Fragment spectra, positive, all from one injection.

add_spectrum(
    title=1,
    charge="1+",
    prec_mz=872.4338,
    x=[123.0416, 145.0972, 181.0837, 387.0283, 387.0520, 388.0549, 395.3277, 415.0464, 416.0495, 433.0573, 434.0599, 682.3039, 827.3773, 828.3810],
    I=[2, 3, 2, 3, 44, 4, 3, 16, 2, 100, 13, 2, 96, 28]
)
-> Unassigned. Eluted at 8.4 min.

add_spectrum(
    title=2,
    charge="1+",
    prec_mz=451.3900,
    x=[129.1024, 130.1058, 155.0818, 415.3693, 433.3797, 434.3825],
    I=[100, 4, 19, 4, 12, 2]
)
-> Tentative composition C27H51N2O3+. Eluted at 8.4 min.
Peak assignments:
m/z 433.3797 C27H49N2O2+ loss of H2O
m/z 415.3693 C27H47N2O+ loss of 2 H2O
m/z 155.0818 C7H11N2O2+
m/z 129.1024 C6H13N2O+

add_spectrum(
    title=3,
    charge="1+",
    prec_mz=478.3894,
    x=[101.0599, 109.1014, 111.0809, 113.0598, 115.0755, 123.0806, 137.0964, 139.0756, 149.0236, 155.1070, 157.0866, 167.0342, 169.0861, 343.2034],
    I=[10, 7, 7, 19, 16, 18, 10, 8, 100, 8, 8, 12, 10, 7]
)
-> The ion is C29H52NO4+. Eluted at 9.0 min.
Peak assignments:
m/z 169.0861 C9H13O3+
m/z 167.0342 C8H7O4+
m/z 157.0866 C8H13O3+
m/z 155.1070 C9H15O2+
m/z 149.0236 C8H5O3+
m/z 139.0756 C8H11O2+
m/z 137.0964 C9H13O+
m/z 123.0806 C8H11O+
m/z 115.0755 C6H11O2+
m/z 113.0598 C6H9O2+
m/z 111.0809 C7H11O+
m/z 109.1014 C8H13+
m/z 101.0599 C5H9O2+

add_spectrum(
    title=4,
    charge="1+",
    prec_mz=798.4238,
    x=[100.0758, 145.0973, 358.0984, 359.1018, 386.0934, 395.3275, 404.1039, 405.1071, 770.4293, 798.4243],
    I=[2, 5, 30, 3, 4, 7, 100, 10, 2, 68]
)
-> No confident match or formula. Eluted at 8.3 min.

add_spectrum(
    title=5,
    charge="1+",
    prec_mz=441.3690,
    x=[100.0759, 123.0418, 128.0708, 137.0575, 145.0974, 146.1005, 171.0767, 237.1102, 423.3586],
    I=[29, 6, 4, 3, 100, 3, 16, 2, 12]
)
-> Likely formula C25H48N2O4 ([M+H]+, ion C25H49N2O4+). Eluted at 8.4 min.
Chance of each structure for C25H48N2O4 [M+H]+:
CCCCCCCCCCCCCCCC(O)C(C)C(=O)NC1CCCCN(O)C1=O (in silico) (0.15)
none of these (0.85)
Peak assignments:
m/z 423.3586 C25H47N2O3+ loss of H2O
m/z 171.0767 C7H11N2O3+
m/z 145.0974 C6H13N2O2+
m/z 100.0759 C5H10NO+

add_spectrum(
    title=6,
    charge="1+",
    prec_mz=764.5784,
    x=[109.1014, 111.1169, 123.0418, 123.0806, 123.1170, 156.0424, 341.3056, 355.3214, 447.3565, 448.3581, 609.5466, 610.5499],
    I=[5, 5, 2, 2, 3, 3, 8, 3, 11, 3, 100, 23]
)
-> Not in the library, but it fragments like PC 30:0 offset by +58.0419 = +C3H6O. Ion C41H83NO9P+, neutral C41H82NO9P. Treat the relationship as a lead only. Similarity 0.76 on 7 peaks. Eluted at 8.3 min.
Peak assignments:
m/z 609.5466 C38H73O5+ loss of C3H10NO4P
m/z 156.0424 C3H11NO4P+
m/z 123.1170 C9H15+
m/z 111.1169 C8H15+
m/z 109.1014 C8H13+

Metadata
Source: Streptomyces sp.
Acquired on: Q Exactive
Run details: method: C18 reversed phase, positive mode DDA, Q Exactive; material: culture extract; medium: ISP-2 agar; extract: methanol; time: 14 days
Title: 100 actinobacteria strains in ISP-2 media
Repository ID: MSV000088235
